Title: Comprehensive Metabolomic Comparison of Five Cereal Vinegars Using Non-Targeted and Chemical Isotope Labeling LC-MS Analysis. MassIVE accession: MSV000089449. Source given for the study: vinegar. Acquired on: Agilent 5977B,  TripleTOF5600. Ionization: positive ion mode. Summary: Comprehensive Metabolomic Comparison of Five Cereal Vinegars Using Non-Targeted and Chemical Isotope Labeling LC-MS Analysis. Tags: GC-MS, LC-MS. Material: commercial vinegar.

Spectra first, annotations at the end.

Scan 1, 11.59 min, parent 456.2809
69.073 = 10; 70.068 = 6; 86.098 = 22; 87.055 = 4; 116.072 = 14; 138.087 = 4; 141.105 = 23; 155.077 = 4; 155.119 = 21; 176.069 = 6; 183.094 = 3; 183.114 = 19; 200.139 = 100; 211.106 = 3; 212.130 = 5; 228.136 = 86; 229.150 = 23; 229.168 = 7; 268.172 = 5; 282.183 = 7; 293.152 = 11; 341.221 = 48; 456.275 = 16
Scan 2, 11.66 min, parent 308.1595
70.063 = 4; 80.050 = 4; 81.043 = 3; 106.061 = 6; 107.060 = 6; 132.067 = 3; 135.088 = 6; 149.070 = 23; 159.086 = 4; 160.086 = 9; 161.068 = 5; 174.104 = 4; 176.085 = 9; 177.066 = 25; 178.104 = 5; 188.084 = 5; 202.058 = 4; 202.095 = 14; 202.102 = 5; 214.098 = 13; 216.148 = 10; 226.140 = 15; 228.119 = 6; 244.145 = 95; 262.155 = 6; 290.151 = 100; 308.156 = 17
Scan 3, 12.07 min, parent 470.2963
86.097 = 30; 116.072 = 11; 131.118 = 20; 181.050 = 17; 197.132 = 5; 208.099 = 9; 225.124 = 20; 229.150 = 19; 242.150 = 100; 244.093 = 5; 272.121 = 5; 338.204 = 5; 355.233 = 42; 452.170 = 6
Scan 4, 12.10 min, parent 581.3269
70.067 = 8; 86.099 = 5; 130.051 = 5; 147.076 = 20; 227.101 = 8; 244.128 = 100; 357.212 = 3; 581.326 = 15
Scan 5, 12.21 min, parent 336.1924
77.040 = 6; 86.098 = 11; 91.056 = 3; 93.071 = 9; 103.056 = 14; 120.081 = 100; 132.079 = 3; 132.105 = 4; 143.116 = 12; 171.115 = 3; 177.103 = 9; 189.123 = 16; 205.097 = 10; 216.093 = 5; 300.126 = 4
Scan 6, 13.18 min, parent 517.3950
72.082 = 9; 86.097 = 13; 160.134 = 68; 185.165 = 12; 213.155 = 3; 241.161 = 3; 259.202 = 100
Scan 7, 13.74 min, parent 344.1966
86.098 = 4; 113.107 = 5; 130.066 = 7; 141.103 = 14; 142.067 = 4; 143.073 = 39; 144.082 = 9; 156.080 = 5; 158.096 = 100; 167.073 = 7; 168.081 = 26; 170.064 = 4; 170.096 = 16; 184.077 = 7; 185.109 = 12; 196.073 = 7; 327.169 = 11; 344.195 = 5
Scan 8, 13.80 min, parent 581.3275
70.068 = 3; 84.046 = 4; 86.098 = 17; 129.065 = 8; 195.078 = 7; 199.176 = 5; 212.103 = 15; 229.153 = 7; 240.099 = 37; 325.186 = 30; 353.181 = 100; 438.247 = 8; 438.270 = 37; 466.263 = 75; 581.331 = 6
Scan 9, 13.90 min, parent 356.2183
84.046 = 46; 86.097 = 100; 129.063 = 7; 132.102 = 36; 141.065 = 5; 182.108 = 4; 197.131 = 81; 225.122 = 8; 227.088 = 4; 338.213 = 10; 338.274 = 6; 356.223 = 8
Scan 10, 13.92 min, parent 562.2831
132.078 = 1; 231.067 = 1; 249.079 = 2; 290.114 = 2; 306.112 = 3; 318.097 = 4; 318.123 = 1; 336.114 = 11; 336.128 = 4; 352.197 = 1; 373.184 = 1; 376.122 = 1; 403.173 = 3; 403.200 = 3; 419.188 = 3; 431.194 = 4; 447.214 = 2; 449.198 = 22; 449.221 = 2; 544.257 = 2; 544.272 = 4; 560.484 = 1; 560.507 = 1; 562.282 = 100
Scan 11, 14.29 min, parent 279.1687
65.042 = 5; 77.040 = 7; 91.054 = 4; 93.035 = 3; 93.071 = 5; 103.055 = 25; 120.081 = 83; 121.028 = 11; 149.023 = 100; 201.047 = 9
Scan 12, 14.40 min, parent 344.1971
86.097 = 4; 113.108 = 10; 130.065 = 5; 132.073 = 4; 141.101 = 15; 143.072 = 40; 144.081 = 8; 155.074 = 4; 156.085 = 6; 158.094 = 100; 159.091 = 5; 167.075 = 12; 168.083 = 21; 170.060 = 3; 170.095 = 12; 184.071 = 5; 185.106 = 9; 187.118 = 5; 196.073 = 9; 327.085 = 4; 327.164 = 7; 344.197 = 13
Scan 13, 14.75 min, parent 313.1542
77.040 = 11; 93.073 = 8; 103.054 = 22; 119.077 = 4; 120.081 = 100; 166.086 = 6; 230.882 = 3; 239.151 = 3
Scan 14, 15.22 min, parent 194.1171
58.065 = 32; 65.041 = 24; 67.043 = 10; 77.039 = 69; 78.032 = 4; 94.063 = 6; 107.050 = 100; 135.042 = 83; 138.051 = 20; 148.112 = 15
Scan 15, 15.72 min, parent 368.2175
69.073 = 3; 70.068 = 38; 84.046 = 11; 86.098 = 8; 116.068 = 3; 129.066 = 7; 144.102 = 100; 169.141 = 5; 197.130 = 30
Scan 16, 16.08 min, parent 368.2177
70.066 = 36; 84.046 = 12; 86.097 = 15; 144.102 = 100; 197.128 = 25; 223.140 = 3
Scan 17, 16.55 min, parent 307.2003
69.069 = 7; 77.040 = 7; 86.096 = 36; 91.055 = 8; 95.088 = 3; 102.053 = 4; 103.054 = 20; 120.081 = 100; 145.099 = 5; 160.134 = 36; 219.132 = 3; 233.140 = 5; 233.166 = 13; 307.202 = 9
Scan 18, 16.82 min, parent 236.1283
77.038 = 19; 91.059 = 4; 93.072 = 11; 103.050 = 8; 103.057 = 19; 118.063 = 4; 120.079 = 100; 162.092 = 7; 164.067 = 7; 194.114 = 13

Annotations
1 (456.2809): C21H38N5O6+; most likely C21H37N5O6 as [M+H]+. No structure assigned.
Peak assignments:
- 268.172: C18H22NO+
- 200.139: C9H18N3O2+
- 183.114: C9H15N2O2+
- 155.119: C8H15N2O+
- 138.087: C3H12N3O3+
- 116.072: C5H10NO2+
2 (308.1595): Level 4: C15H21N3O4 | [M+H]+.
Peak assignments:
- 290.151: C15H20N3O3+
- 262.155: C14H20N3O2+
- 244.145: C14H18N3O+
- 214.098: C12H12N3O+
- 177.066: C9H9N2O2+
- 160.086: C9H10N3+
- 149.070: C8H9N2O+
- 107.060: C6H7N2+
3 (470.2963): C22H40N5O6+; most likely C22H39N5O6 as [M+H]+. No structure assigned.
Chance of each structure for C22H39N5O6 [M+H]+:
- CC(C)CC(N)C(=O)NC(CCC(N)=O)C(=O)NC(CC(C)C)C(=O)N1CCCC1C(=O)O (in silico), p=6%
- CCC(C)C(NC(=O)C(CCC(N)=O)NC(=O)C(N)CC(C)C)C(=O)N1CCCC1C(=O)O (in silico), p=4%
- other, p=90%
Peak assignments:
- 355.233: C17H31N4O4+
- 338.204: C12H28N5O6+
- 244.093: C9H14N3O5+
- 242.150: C11H20N3O3+
- 225.124: C11H17N2O3+
- 197.132: C15H17+
- 181.050: C9H9O4+
- 131.118: C6H15N2O+
- 86.097: C5H12N+
4 (581.3269): C27H45N6O8+; most likely C27H44N6O8 as [M+H]+. No structure assigned. Class: Polypeptides.
Peak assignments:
- 581.326: C27H45N6O8+ (precursor)
- 147.076: C5H11N2O3+
- 130.051: C5H8NO3+
5 (336.1924): C17H26N3O4+; most likely C17H25N3O4 as [M+H]+. No structure assigned. Class: Polypeptides.
Chance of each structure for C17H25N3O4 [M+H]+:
- Phe-Gly-Leu, CC(C)CC(NC(=O)CNC(=O)C(N)Cc1ccccc1)C(=O)O, p=46%
- Phe-Gly-Ile, CCC(C)C(NC(=O)CNC(=O)C(N)Cc1ccccc1)C(=O)O, p=5%
- other, p=49%
Peak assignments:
- 205.097: C11H13N2O2+
- 189.123: C8H17N2O3+
- 177.103: C10H13N2O+
- 120.081: C8H10N+
- 93.071: C7H9+
- 86.098: C5H12N+
- 77.040: C6H5+
6 (517.3950): Composition C26H53N4O6+; not identified further. Class: Carboxylic acids and derivatives.
Peak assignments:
- 259.202: C13H27N2O3+
- 185.165: C10H21N2O+
- 160.134: C8H18NO2+
- 86.097: C5H12N+
7 (344.1966): C19H26N3O3+; most likely C19H25N3O3 as [M+H]+. No structure assigned.
Chance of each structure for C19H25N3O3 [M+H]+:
- CC(C)CC(NC(=O)C1Cc2c([nH]c3ccccc23)C(C)N1)C(=O)O (in silico), p=8%
- CCC(C)C(NC(=O)C1Cc2c([nH]c3ccccc23)C(C)N1)C(=O)O (in silico), p=5%
- other, p=87%
Peak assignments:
- 344.195: C19H26N3O3+ (precursor)
- 196.073: C8H10N3O3+
- 185.109: C12H13N2+
- 184.077: C12H10NO+
- 170.096: C12H12N+
- 168.081: C12H10N+
- 158.096: C11H12N+
- 144.082: C10H10N+
- 143.073: C10H9N+•
- 141.103: C7H13N2O+
- 130.066: C9H8N+
- 113.107: C6H13N2+
8 (581.3275): C27H45N6O8+; most likely C27H44N6O8 as [M+H]+. No structure assigned. Class: Polypeptides.
Peak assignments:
- 581.331: C27H45N6O8+ (precursor)
- 438.270: C21H36N5O5+
- 438.247: C23H36NO7+
- 240.099: C10H14N3O4+
- 212.103: C9H14N3O3+
- 86.098: C5H12N+
9 (356.2183): Composition C17H30N3O5+; not identified further.
Peak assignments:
- 141.065: C6H9N2O2+
- 132.102: C6H14NO2+
- 86.097: C5H12N+
- 84.046: C4H6NO+
10 (562.2831): No confident match or formula.
11 (279.1687): C15H23N2O3+; most likely C15H22N2O3 as [M+H]+. No structure assigned. Class: Carboxylic acids and derivatives.
Chance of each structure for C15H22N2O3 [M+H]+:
- H-Leu-Phe-OH, CC(C)CC(N)C(=O)NC(Cc1ccccc1)C(=O)O, p=5%
- H-Phe-Leu-OH, CC(C)CC(NC(=O)C(N)Cc1ccccc1)C(=O)O, p=5%
- other, p=90%
Peak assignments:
- 149.023: C8H5O3+
- 121.028: C7H5O2+
- 120.081: C8H10N+
- 103.055: C8H7+
- 93.071: C7H9+
- 91.054: C7H7+
- 77.040: C6H5+
12 (344.1971): C19H26N3O3+; most likely C19H25N3O3 as [M+H]+. No structure assigned.
Chance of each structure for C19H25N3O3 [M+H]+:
- CC(C)CC(NC(=O)C1Cc2c([nH]c3ccccc23)C(C)N1)C(=O)O (in silico), p=8%
- CCC(C)C(NC(=O)C1Cc2c([nH]c3ccccc23)C(C)N1)C(=O)O (in silico), p=5%
- other, p=87%
Peak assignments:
- 344.197: C19H26N3O3+ (precursor)
- 196.073: C8H10N3O3+
- 184.071: C7H10N3O3+
- 159.091: C10H11N2+
- 144.081: C10H10N+
- 143.072: C10H9N+•
- 130.065: C9H8N+
- 113.108: C6H13N2+
- 86.097: C5H12N+
13 (313.1542): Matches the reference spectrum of Phe-Phe. Formula C18H20N2O3, ion [M+H]+, structure NC(Cc1ccccc1)C(=O)NC(Cc1ccccc1)C(=O)O.
Peak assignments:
- 166.086: C9H12NO2+ from *NC(Cc1ccccc1)C(=O)O
- 120.081: C8H10N+ phenylalanine immonium
- 103.054: C8H7+
14 (194.1171): Composition C11H16NO2+; not identified further.
Peak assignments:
- 148.112: C10H14N+
- 107.050: C7H7O+
- 77.039: C6H5+
- 58.065: C3H8N+
15 (368.2175): C18H30N3O5+; most likely C18H29N3O5 as [M+H]+. No structure assigned.
Chance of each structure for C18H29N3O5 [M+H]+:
- CCOC(=O)C1CCCN1C(=O)C(NC(=O)C1CCC(=O)N1)C(C)CC (in silico), p=10%
- other, p=90%
Peak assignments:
- 197.130: C10H17N2O2+
- 144.102: C7H14NO2+
- 129.066: C5H9N2O2+
- 86.098: C5H12N+
- 84.046: C4H6NO+
16 (368.2177): C18H30N3O5+; most likely C18H29N3O5 as [M+H]+. No structure assigned. Class: Carboxylic acids and derivatives.
Chance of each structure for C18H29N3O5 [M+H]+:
- CCOC(=O)C1CCCN1C(=O)C(NC(=O)C1CCC(=O)N1)C(C)CC (in silico), p=10%
- other, p=90%
Peak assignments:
- 197.128: C10H17N2O2+
- 144.102: C7H14NO2+
- 86.097: C5H12N+
- 84.046: C4H6NO+
- 70.066: C4H8N+
17 (307.2003): C17H27N2O3+; most likely C17H26N2O3 as [M+H]+. No structure assigned. Class: Carboxylic acids and derivatives.
Chance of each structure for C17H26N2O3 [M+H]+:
- CCOC(=O)C(CC(C)C)NC(=O)C(N)Cc1ccccc1 (in silico), p=20%
- other, p=80%
Peak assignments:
- 307.202: C17H27N2O3+ (precursor)
- 233.166: C14H21N2O+
- 160.134: C8H18NO2+
- 120.081: C8H10N+
- 103.054: C8H7+
- 91.055: C7H7+
- 86.096: C5H12N+
18 (236.1283): Composition C13H18NO3+; not identified further.
Peak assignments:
- 162.092: C10H12NO+
- 77.038: C6H5+
